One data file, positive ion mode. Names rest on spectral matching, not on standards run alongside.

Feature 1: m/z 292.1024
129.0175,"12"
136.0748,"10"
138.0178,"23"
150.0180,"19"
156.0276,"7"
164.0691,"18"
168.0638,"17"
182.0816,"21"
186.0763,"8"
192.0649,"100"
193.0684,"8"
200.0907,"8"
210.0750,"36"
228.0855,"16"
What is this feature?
C11H18NO8+; most likely C11H17NO8 as [M+H]+. No structure assigned. Class: Carboxylic acids and derivatives. RT 0.8 min.
Ranked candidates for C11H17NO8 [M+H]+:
CC(C)C(NC(=O)CC(O)(CC(=O)O)C(=O)O)C(=O)O (in silico) 0.10
CC(C)C(NC(=O)C(O)(CC(=O)O)CC(=O)O)C(=O)O (in silico) 0.08
something else 0.82
Peaks:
m/z 228.0855 C10H14NO5+ (CH2O2 + H2O lost)
m/z 210.0750 C10H12NO4+ (CH6O4 lost)
m/z 200.0907 C9H14NO4+ (C2H4O4 lost)
m/z 192.0649 C10H10NO3+
m/z 186.0763 C8H12NO4+
m/z 182.0816 C9H12NO3+
m/z 168.0638 C8H10NO3+
m/z 164.0691 C9H10NO2+
m/z 156.0276 C6H6NO4+
m/z 150.0180 C7H4NO3+
m/z 138.0178 C6H4NO3+
m/z 136.0748 C8H10NO+
m/z 129.0175 C5H5O4+

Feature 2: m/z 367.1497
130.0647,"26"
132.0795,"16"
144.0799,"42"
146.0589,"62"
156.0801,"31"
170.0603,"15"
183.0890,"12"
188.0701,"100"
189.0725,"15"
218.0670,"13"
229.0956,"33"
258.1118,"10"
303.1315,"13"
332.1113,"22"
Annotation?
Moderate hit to 1-beta-D-Glucopyranosyl-L-tryptophan, NC(Cc1cn(C2OC(CO)C(O)C(O)C2O)c2ccccc12)C(=O)O; C17H22N2O7 as [M+H]+. The formula is firmer than the structure. RT 0.8 min.
Peaks:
m/z 332.1113 C17H18NO6+ (H2O + NH3 lost)
m/z 303.1315 C16H19N2O4+ (CH2O2 + H2O lost)
m/z 258.1118 C15H16NO3+
m/z 229.0956 C13H13N2O2+
m/z 218.0670 C8H12NO6+
m/z 188.0701 C11H10NO2+
m/z 170.0603 C11H8NO+
m/z 156.0801 C11H10N+
m/z 146.0589 C9H8NO+
m/z 144.0799 C10H10N+
m/z 132.0795 C9H10N+
m/z 130.0647 C9H8N+

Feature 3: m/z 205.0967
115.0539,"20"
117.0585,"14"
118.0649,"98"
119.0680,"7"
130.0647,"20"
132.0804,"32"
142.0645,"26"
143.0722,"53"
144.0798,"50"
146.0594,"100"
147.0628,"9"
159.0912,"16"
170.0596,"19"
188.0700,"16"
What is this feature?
Level 2: Tryptophan | C11H12N2O2 | [M+H]+ | c12ccccc1c(CC(N)C(=O)O)c[nH]2. Class: Indoles and derivatives. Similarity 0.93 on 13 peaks. RT 0.9 min.
Peaks:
m/z 188.0700 C11H10NO2+ (NH3 lost)
m/z 170.0596 C11H8NO+ (H2O + NH3 lost)
m/z 159.0912 C10H11N2+ tryptophan immonium
m/z 146.0594 C9H8NO+ (C2H5NO lost)
m/z 144.0798 C10H10N+ (CH3NO2 lost)
m/z 142.0645 C10H8N+ (CH5NO2 lost)
m/z 132.0804 C9H10N+ from *Cc1c[nH]c2ccccc12
m/z 130.0647 C9H8N+ indolylmethyl (quinolinium)
m/z 118.0649 C8H8N+ from *c1c[nH]c2ccccc12
m/z 115.0539 C9H7+ (C2H6N2O2 lost)

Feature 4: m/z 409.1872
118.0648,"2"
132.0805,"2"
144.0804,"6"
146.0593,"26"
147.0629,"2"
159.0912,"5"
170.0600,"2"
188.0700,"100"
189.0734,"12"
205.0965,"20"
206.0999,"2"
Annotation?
Ion formula C22H25N4O4+; adduct and structure open. Class: Indoles and derivatives. RT 0.9 min.
Ranked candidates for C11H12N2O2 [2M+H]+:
Tryptophan, NC(Cc1c[nH]c2ccccc12)C(=O)O 0.30
something else 0.70
Peaks:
m/z 205.0965 C11H13N2O2+
m/z 188.0700 C11H10NO2+
m/z 159.0912 C10H11N2+
m/z 146.0593 C9H8NO+
m/z 144.0804 C10H10N+

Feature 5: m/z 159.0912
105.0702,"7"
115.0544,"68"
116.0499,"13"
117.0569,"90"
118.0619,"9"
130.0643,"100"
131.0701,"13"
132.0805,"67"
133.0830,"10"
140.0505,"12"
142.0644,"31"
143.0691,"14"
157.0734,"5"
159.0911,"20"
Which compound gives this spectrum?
C10H11N2+; most likely C10H10N2 as [M+H]+. No structure assigned. Class: Indoles and derivatives. RT 0.9 min.
Ranked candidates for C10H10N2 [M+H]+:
1,2,3,4-tetrahydropyrrolo[2,3-b]indole, c1ccc2c3c([nH]c2c1)NCC3 0.39
3-(aziridin-2-yl)-1H-indole, c1ccc2c(C3CN3)c[nH]c2c1 0.10
2-(1H-indol-3-yl)ethanimine, N=CCc1c[nH]c2ccccc12 0.06
something else 0.45
Peaks:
m/z 159.0911 C10H11N2+ precursor
m/z 142.0644 C10H8N+ (NH3 lost)
m/z 132.0805 C9H10N+ (HCN lost)
m/z 130.0643 C9H8N+ (CH3N lost)
m/z 116.0499 C8H6N+ (C2H5N lost)
m/z 115.0544 C9H7+ (CH4N2 lost)
m/z 105.0702 C8H9+ (C2H2N2 lost)

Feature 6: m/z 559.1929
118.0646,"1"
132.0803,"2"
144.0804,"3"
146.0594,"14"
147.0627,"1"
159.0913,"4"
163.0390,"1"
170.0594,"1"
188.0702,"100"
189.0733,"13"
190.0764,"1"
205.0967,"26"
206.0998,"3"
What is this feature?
No annotation. RT 0.9 min.

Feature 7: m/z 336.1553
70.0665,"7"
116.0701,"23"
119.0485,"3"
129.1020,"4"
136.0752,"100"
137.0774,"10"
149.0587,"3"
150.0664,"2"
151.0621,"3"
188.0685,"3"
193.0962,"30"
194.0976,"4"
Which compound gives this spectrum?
C16H22N3O5+; most likely C16H21N3O5 as [M+H]+. No structure assigned. RT 1.0 min.
Ranked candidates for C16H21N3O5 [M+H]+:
Gly-Tyr-Pro, NCC(=O)NC(Cc1ccc(O)cc1)C(=O)N1CCCC1C(=O)O 0.43
Tyr-Gly-Pro, NC(Cc1ccc(O)cc1)C(=O)NCC(=O)N1CCCC1C(=O)O 0.05
something else 0.52
Peaks:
m/z 193.0962 C10H13N2O2+
m/z 136.0752 C8H10NO+
m/z 116.0701 C5H10NO2+
m/z 70.0665 C4H8N+

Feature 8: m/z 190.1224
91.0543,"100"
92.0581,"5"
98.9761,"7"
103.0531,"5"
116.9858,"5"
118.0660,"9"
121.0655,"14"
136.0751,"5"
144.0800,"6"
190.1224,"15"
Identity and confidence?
Ion formula C12H16NO+; adduct and structure open. RT 1.1 min.
Peaks:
m/z 190.1224 C12H16NO+ precursor
m/z 144.0800 C10H10N+ (C2H6O lost)
m/z 136.0751 C8H10NO+ (C4H6 lost)
m/z 121.0655 C8H9O+ (C4H7N lost)
m/z 118.0660 C8H8N+ (C4H8O lost)
m/z 103.0531 C8H7+ (C4H9NO lost)
m/z 91.0543 C7H7+ (C5H9NO lost)

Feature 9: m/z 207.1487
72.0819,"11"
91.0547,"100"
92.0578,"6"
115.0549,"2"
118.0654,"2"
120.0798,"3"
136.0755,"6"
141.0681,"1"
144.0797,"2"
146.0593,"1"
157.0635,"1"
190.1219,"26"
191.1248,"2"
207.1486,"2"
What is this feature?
C12H19N2O+; most likely C12H18N2O as [M+H]+. No structure assigned. Class: Benzene and substituted derivatives. RT 1.1 min.
Ranked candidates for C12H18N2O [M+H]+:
N-(4-aminobutyl)-2-phenylacetamide, NCCCCNC(=O)Cc1ccccc1 (in silico) 0.21
something else 0.79
Peaks:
m/z 207.1486 C12H19N2O+ precursor
m/z 190.1219 C12H16NO+ (NH3 lost)
m/z 136.0755 C8H10NO+ (C4H9N lost)
m/z 91.0547 C7H7+
m/z 72.0819 C4H10N+

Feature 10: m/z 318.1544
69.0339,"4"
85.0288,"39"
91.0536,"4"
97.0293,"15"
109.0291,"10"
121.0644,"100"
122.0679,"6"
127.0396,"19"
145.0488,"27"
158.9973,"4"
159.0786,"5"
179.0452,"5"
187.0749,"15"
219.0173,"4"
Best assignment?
Formula C14H20O7, ion [M+NH4]+. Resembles Salidroside (C(O)C1OC(OCCc2ccc(O)cc2)C(O)C(O)C1O) but not peak for peak; possibly an isomer. The spectrum does not separate it from 2-[4-(2-hydroxyethyl)phenoxy]-6-(hydroxymethyl)oxane-3,4,5-triol (OCCc1ccc(OC2OC(CO)C(O)C(O)C2O)cc1). RT 1.1 min.
Peaks:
m/z 187.0749 C12H11O2+
m/z 159.0786 C11H11O+
m/z 145.0488 C6H9O4+
m/z 127.0396 C6H7O3+
m/z 121.0644 C8H9O+
m/z 109.0291 C6H5O2+
m/z 97.0293 C5H5O2+
m/z 85.0288 C4H5O2+
m/z 69.0339 C4H5O+

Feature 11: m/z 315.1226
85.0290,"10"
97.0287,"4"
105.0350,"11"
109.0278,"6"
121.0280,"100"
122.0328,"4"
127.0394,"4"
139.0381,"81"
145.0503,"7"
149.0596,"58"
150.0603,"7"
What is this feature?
Ion formula C18H19O5+; adduct and structure open. RT 1.3 min.
Peaks:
m/z 149.0596 C9H9O2+
m/z 145.0503 C6H9O4+
m/z 139.0381 C7H7O3+
m/z 127.0394 C6H7O3+
m/z 121.0280 C7H5O2+
m/z 109.0278 C6H5O2+
m/z 85.0290 C4H5O2+

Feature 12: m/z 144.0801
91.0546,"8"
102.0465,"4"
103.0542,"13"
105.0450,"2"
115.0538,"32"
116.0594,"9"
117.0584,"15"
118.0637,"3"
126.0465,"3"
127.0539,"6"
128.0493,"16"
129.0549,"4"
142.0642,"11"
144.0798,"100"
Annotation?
Ion formula C10H10N+; adduct and structure open. Class: Indoles and derivatives. RT 1.5 min.
Peaks:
m/z 144.0798 C10H10N+ precursor
m/z 128.0493 C9H6N+ (CH4 lost)
m/z 127.0539 C10H7+ (NH3 lost)
m/z 115.0538 C9H7+ (CH3N lost)
m/z 103.0542 C8H7+ (C2H3N lost)
m/z 91.0546 C7H7+ (C3H3N lost)

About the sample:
Organism: Solanum tuberosum
Acquired on: maXis
Study design: Metabolite profiling of potato samples, probably covering several varieties or preparations with three replicates each. The runs include blanks and standard mixes.
Preparation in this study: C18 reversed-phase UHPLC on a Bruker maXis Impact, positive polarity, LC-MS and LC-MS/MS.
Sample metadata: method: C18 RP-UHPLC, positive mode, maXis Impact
Project: Food potato 2018
